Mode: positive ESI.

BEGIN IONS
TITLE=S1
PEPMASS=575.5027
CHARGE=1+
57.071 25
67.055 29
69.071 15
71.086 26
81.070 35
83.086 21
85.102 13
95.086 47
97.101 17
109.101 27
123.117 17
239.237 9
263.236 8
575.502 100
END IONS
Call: Likely formula C37H68O5 ([M+H-H2O]+, ion C37H67O4+). It comes off at 7.4 min.
Peak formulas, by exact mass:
575.502: C37H67O4+ precursor
263.236: C18H31O+
239.237: C16H31O+
123.117: C9H15+
109.101: C8H13+
97.101: C7H13+
95.086: C7H11+
85.102: C6H13+
83.086: C6H11+
81.070: C6H9+
71.086: C5H11+
69.071: C5H9+
67.055: C5H7+
57.071: C4H9+

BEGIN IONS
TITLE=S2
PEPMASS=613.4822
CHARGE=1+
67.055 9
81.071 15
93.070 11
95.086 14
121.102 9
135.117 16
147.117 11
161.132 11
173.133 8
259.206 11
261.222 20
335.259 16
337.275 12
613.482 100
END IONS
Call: The ion is C39H65O5+. It comes off at 7.4 min.
Peak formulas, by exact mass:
613.482: C39H65O5+ precursor
337.275: C21H37O3+
335.259: C21H35O3+
261.222: C18H29O+
259.206: C18H27O+
173.133: C13H17+
161.132: C12H17+
147.117: C11H15+
135.117: C10H15+
121.102: C9H13+
95.086: C7H11+
93.070: C7H9+
81.071: C6H9+
67.055: C5H7+

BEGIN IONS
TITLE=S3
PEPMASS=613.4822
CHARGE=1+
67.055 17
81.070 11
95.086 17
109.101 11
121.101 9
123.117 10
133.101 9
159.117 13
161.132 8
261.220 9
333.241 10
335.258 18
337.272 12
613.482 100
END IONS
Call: Likely formula C39H64O5 ([M+H]+, ion C39H65O5+). It comes off at 7.4 min.
Peak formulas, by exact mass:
613.482: C39H65O5+ precursor
335.258: C21H35O3+
333.241: C21H33O3+
261.220: C18H29O+
161.132: C12H17+
159.117: C12H15+
133.101: C10H13+
123.117: C9H15+
121.101: C9H13+
109.101: C8H13+
95.086: C7H11+
81.070: C6H9+
67.055: C5H7+

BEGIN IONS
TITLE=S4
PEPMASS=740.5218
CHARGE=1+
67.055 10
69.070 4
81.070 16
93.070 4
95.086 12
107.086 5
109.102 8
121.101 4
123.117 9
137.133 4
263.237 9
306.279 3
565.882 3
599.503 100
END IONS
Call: [M+H]+ of PE 36:4, C41H74NO8P (rule-based lipid annotation). It comes off at 7.4 min.
Peak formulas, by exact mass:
599.503: C39H67O4+
263.237: C18H31O+
137.133: C10H17+
123.117: C9H15+
121.101: C9H13+
109.102: C8H13+
107.086: C8H11+
95.086: C7H11+
93.070: C7H9+
81.070: C6H9+
69.070: C5H9+
67.055: C5H7+

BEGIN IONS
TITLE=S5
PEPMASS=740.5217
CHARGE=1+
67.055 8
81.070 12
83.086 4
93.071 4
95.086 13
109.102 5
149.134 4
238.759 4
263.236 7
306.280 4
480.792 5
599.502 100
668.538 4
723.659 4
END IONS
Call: phosphatidylethanolamine; PE 36:4; C41H74NO8P; [M+H]+. Only the total of carbons and double bonds is known. It comes off at 7.4 min.
Peak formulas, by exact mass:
668.538: C39H75NO5P+
599.502: C39H67O4+
306.280: C20H36NO+
263.236: C18H31O+
149.134: C11H17+
109.102: C8H13+
95.086: C7H11+
81.070: C6H9+
67.055: C5H7+

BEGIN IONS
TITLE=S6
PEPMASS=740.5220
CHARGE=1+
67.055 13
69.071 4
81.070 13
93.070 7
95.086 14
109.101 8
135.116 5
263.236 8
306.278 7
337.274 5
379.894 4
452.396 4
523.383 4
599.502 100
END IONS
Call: phosphatidylethanolamine; PE 36:4; C41H74NO8P; [M+H]+. It comes off at 7.3 min.
Peak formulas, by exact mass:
599.502: C39H67O4+
337.274: C21H37O3+
306.278: C20H36NO+
263.236: C18H31O+
135.116: C10H15+
109.101: C8H13+
95.086: C7H11+
93.070: C7H9+
81.070: C6H9+
69.071: C5H9+
67.055: C5H7+

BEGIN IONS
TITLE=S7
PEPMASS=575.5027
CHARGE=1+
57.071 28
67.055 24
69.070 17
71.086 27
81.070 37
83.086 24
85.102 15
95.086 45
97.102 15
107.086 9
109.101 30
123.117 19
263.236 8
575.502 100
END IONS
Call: Likely formula C37H68O5 ([M+H-H2O]+, ion C37H67O4+). Likely class: Glycerolipids. It comes off at 7.3 min.
Peak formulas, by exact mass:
575.502: C37H67O4+ precursor
263.236: C18H31O+
123.117: C9H15+
109.101: C8H13+
107.086: C8H11+
97.102: C7H13+
95.086: C7H11+
85.102: C6H13+
83.086: C6H11+
81.070: C6H9+
71.086: C5H11+
69.070: C5H9+
67.055: C5H7+
57.071: C4H9+

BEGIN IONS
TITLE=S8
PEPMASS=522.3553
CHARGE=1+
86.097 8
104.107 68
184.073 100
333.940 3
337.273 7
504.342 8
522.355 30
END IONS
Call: lysophosphatidylcholine; LPC 18:1; C26H52NO7P; [M+H]+. It comes off at 7.4 min.
Peak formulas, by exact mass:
522.355: C26H53NO7P+ precursor
337.273: C21H37O3+
184.073: C5H15NO4P+
104.107: C5H14NO+
86.097: C5H12N+

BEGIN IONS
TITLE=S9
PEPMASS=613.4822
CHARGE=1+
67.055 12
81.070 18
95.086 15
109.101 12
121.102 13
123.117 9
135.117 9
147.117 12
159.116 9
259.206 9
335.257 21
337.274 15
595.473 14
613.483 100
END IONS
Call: The ion is C39H65O5+. It comes off at 7.3 min.
Peak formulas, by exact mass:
613.483: C39H65O5+ precursor
595.473: C39H63O4+
337.274: C21H37O3+
335.257: C21H35O3+
259.206: C18H27O+
159.116: C12H15+
147.117: C11H15+
135.117: C10H15+
123.117: C9H15+
121.102: C9H13+
109.101: C8H13+
95.086: C7H11+
81.070: C6H9+
67.055: C5H7+

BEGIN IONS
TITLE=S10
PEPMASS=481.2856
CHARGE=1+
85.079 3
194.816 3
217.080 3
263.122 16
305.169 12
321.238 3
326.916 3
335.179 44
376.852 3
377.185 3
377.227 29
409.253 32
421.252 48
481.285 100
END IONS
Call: No annotation. It comes off at 7.4 min.

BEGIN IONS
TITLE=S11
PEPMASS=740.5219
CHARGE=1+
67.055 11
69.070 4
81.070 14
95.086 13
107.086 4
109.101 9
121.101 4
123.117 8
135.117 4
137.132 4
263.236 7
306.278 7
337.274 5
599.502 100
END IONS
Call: phosphatidylethanolamine; PE 36:4; C41H74NO8P; [M+H]+. It comes off at 7.4 min.
Peak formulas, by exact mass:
599.502: C39H67O4+
337.274: C21H37O3+
306.278: C20H36NO+
263.236: C18H31O+
137.132: C10H17+
123.117: C9H15+
121.101: C9H13+
109.101: C8H13+
95.086: C7H11+
81.070: C6H9+
69.070: C5H9+
67.055: C5H7+

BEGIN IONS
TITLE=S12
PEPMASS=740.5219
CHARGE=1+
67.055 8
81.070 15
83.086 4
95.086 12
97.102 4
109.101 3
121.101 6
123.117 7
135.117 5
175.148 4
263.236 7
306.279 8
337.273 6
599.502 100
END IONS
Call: Level 3: PE 36:4 | C41H74NO8P | [M+H]+. It comes off at 7.4 min.
Peak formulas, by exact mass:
599.502: C39H67O4+
337.273: C21H37O3+
306.279: C20H36NO+
263.236: C18H31O+
135.117: C10H15+
123.117: C9H15+
121.101: C9H13+
97.102: C7H13+
95.086: C7H11+
83.086: C6H11+
81.070: C6H9+
67.055: C5H7+

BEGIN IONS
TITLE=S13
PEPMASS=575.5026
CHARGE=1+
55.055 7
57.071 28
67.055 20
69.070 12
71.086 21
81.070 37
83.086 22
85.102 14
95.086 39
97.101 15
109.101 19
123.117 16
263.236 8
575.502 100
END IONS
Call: Likely formula C37H68O5 ([M+H-H2O]+, ion C37H67O4+). Likely class: Glycerolipids. It comes off at 7.4 min.
Peak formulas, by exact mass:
575.502: C37H67O4+ precursor
123.117: C9H15+
109.101: C8H13+
97.101: C7H13+
95.086: C7H11+
85.102: C6H13+
83.086: C6H11+
81.070: C6H9+
71.086: C5H11+
69.070: C5H9+
67.055: C5H7+
57.071: C4H9+
55.055: C4H7+

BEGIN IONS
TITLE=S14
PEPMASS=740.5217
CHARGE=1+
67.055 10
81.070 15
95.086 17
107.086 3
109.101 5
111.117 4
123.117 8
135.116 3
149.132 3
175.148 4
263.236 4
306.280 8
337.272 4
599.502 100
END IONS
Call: Lipid: PE 36:4 (C41H74NO8P, [M+H]+). It comes off at 7.4 min.
Peak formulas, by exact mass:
599.502: C39H67O4+
306.280: C20H36NO+
175.148: C13H19+
123.117: C9H15+
109.101: C8H13+
95.086: C7H11+
81.070: C6H9+
67.055: C5H7+

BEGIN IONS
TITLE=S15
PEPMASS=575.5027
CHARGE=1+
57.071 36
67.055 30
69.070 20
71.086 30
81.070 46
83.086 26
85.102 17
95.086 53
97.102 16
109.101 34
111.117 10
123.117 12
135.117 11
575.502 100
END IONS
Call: Likely formula C37H68O5 ([M+H-H2O]+, ion C37H67O4+). It comes off at 7.4 min.
Peak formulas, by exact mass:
575.502: C37H67O4+ precursor
135.117: C10H15+
123.117: C9H15+
111.117: C8H15+
109.101: C8H13+
97.102: C7H13+
95.086: C7H11+
85.102: C6H13+
83.086: C6H11+
81.070: C6H9+
71.086: C5H11+
69.070: C5H9+
67.055: C5H7+
57.071: C4H9+

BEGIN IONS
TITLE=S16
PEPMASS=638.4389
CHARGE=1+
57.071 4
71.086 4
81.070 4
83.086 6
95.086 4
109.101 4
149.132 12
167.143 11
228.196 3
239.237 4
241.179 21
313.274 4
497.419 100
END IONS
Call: The ion is C32H65NO9P+. Likely class: Glycerophospholipids. It comes off at 7.5 min.
Peak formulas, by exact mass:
497.419: C30H57O5+
313.274: C19H37O3+
241.179: C14H25O3+
167.143: C11H19O+
149.132: C11H17+
109.101: C8H13+
95.086: C7H11+
83.086: C6H11+
71.086: C5H11+
57.071: C4H9+

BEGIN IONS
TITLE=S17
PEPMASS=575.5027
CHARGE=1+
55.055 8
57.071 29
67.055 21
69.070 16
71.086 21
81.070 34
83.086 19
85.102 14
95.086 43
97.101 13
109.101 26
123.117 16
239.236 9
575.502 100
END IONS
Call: Likely formula C37H68O5 ([M+H-H2O]+, ion C37H67O4+). It comes off at 7.4 min.
Peak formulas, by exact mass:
575.502: C37H67O4+ precursor
239.236: C16H31O+
123.117: C9H15+
109.101: C8H13+
97.101: C7H13+
95.086: C7H11+
85.102: C6H13+
83.086: C6H11+
81.070: C6H9+
71.086: C5H11+
69.070: C5H9+
67.055: C5H7+
57.071: C4H9+
55.055: C4H7+

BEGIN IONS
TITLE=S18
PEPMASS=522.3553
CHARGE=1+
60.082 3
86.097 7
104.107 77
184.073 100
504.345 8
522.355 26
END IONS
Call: Level 3: LPC 18:1 | C26H52NO7P | [M+H]+. It comes off at 7.3 min.
Peak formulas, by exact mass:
522.355: C26H53NO7P+ precursor
504.345: C26H51NO6P+
184.073: C5H15NO4P+
104.107: C5H14NO+
86.097: C5H12N+

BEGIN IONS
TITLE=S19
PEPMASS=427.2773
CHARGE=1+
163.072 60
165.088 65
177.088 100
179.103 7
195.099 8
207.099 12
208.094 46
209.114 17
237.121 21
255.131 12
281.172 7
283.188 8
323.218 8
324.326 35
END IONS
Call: No annotation. It comes off at 7.4 min.

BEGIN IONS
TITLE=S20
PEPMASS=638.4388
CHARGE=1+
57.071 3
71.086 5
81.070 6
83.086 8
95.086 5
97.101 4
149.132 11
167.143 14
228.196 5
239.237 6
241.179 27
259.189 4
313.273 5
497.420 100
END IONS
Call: The ion is C32H65NO9P+. It comes off at 7.4 min.
Peak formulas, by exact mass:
497.420: C30H57O5+
313.273: C19H37O3+
259.189: C14H27O4+
241.179: C14H25O3+
239.237: C16H31O+
228.196: C13H26NO2+
167.143: C11H19O+
149.132: C11H17+
97.101: C7H13+
95.086: C7H11+
83.086: C6H11+
81.070: C6H9+
71.086: C5H11+

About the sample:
Species: Oxalis triangularis
MS platform: Orbitrap Fusion
Study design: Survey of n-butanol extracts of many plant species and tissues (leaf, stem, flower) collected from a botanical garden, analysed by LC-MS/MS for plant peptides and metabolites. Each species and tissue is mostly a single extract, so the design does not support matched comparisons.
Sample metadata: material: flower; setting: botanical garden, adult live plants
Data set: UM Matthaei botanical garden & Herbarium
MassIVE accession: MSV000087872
